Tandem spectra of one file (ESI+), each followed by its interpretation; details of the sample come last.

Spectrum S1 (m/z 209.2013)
56.965[2],67.055[3] <C5H7+>,69.070[3] <C5H9+>,70.065[5] <C4H8N+>,71.049[2],81.070[2],84.081[54] <C5H10N+>,84.960[4],86.097[57] <C5H12N+>,93.070[2] <C7H9+>,95.086[2],107.086[11] <C8H11+>,109.065[3],109.101[12] <C8H13+>,121.065[3],123.081[2],124.112[35] <C8H14N+ (C5H11N lost)>,126.128[11] <C8H16N+ (C5H9N lost)>,134.097[2],148.112[2],149.060[2],151.075[3],161.049[2],177.054[2],187.028[5],192.175[16] <C13H22N+ (NH3 lost)>,205.038[5],209.201[100] <C13H25N2+ precursor>
Result: Ion formula C13H25N2+; adduct and structure open. It comes off at 0.9 min.

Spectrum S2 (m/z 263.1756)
69.070[3] <C5H9+>,70.065[45] <C4H8N+>,72.081[5] <C4H10N+>,84.081[34] <C5H10N+>,84.960[2],86.097[63] <C5H12N+>,99.044[2],101.060[2],101.108[2],109.065[2],112.087[18],112.112[2],121.065[6] <C8H9O+>,122.097[3] <C8H12N+>,131.049[42] <C9H7O+>,137.060[11] <C8H9O2+>,161.061[5] <C10H9O2+>,163.075[17] <C10H11O2+>,178.086[36] <C10H12NO2+ (C5H11N lost)>,181.085[2],189.021[2],199.027[2],229.108[2],231.125[5],246.124[2],246.149[53] <C15H20NO2+ (NH3 lost)>,247.153[2],263.175[100] <C15H23N2O2+ precursor>
Result: Ion formula C15H23N2O2+; adduct and structure open. It comes off at 0.6 min.

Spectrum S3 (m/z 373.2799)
86.097[18] <C5H12N+>,128.107[23] <C7H14NO+>,145.134[26] <C7H17N2O+>,169.133[4],187.144[100] <C9H19N2O2+>,188.147[4]
Result: Ion formula C18H37N4O4+; adduct and structure open. Likely class: Carboxylic acids and derivatives. It comes off at 0.6 min.

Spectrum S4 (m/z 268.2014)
69.070[1] <C5H9+>,83.049[1],83.061[1] <C4H7N2+>,93.070[1] <C7H9+>,95.060[17] <C5H7N2+>,95.085[1],97.076[1],112.087[16] <C5H10N3+>,121.065[2] <C8H9O+>,136.062[1],139.111[1] <C9H15O+>,167.082[1],181.050[1],209.081[2],209.117[1],221.165[5] <C13H21N2O+ (CH5NO lost)>,239.176[2] <C13H23N2O2+ (CH3N lost)>,251.176[22] <C14H23N2O2+ (NH3 lost)>,252.178[1],268.202[100] <C14H26N3O2+ precursor>
Result: Likely formula C14H25N3O2 ([M+H]+, ion C14H26N3O2+). It comes off at 0.8 min.

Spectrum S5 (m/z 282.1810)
95.060[36] <C5H7N2+>,107.060[4] <C6H7N2+>,112.087[100] <C5H10N3+>,114.091[4],124.087[42] <C6H10N3+>,136.062[18],138.102[10] <C7H12N3+>,162.041[12],168.077[16] <C7H10N3O2+>,169.050[3],208.988[3],236.176[9] <C13H22N3O+ (CH2O2 lost)>,246.159[4] <C14H20N3O+ (2 H2O lost)>,264.172[8] <C14H22N3O2+ (H2O lost)>,282.179[11] <C14H24N3O3+ precursor>
Result: Best ion formula, uncertain: C14H24N3O3+. It comes off at 1.1 min.

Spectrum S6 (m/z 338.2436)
71.049[2] <C4H7O+>,72.081[2] <C4H10N+>,84.081[3] <C5H10N+>,86.097[7] <C5H12N+>,95.060[9] <C5H7N2+>,105.069[2] <C8H9+>,107.086[2] <C8H11+>,112.087[14] <C5H10N3+>,113.060[1] <C6H9O2+>,121.065[2] <C8H9O+>,123.116[5] <C9H15+>,125.096[5],143.107[3] <C8H15O2+>,171.207[1],177.101[2],206.093[7] <C12H14O3+•>,239.023[3],257.034[5],269.034[2],285.029[2],297.030[5],303.204[1],315.038[1],320.234[13] <C18H30N3O2+ (H2O lost)>,320.266[1],321.058[1],321.217[3] <C18H29N2O3+ (NH3 lost)>,338.244[100] <C18H32N3O3+ precursor>
Result: Likely formula C18H31N3O3 ([M+H]+, ion C18H32N3O3+). It comes off at 0.9 min.
Chance of each structure for C18H31N3O3 [M+H]+: 19% O=C(O)CCCCCCCCCCCC(=O)NCCc1cnc[nH]1 (in silico); 81% not listed

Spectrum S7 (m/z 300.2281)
69.070[3] <C5H9+>,70.065[3] <C4H8N+>,83.061[2] <C4H7N2+>,85.028[1],86.096[3] <C5H12N+>,89.060[3],95.060[23] <C5H7N2+>,95.085[1],107.060[1],112.087[28] <C5H10N3+>,114.091[2],121.065[7] <C8H9O+>,133.086[3],221.075[1],221.165[44] <C13H21N2O+ (C2H9NO2 lost)>,222.169[3],239.151[1],250.192[4] <C14H24N3O+ (CH6O2 lost)>,251.175[8] <C14H23N2O2+ (CH7NO lost)>,268.202[26] <C14H26N3O2+ (CH4O lost)>,269.204[1],281.136[1],283.202[6] <C15H27N2O3+ (NH3 lost)>,300.228[100] <C15H30N3O3+ precursor>
Result: Best ion formula, uncertain: C15H30N3O3+. It comes off at 1.0 min.

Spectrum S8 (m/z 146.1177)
55.055[2],56.965[3],69.070[3],72.045[5] <C3H6NO+ (C4H10O lost)>,72.081[4],83.086[3],86.097[30] <C5H12N+ (C2H4O2 lost)>,87.100[2],100.112[100] <C6H14N+ (CH2O2 lost)>,101.115[3],121.966[5],122.019[11],123.964[16],124.015[4],128.107[20] <C7H14NO+ (H2O lost)>,129.110[3]
Result: Ion formula C7H16NO2+; adduct and structure open. It comes off at 0.8 min.

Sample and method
Organism or sample type: Homo sapiens
Acquired on: Q Exactive
Sample: material: vagina; extract: ethanol-water (9:1); clinical group: healthy; method: C18 positive ESI, Q Exactive
Dataset: Amerindians UrbanizationGradient
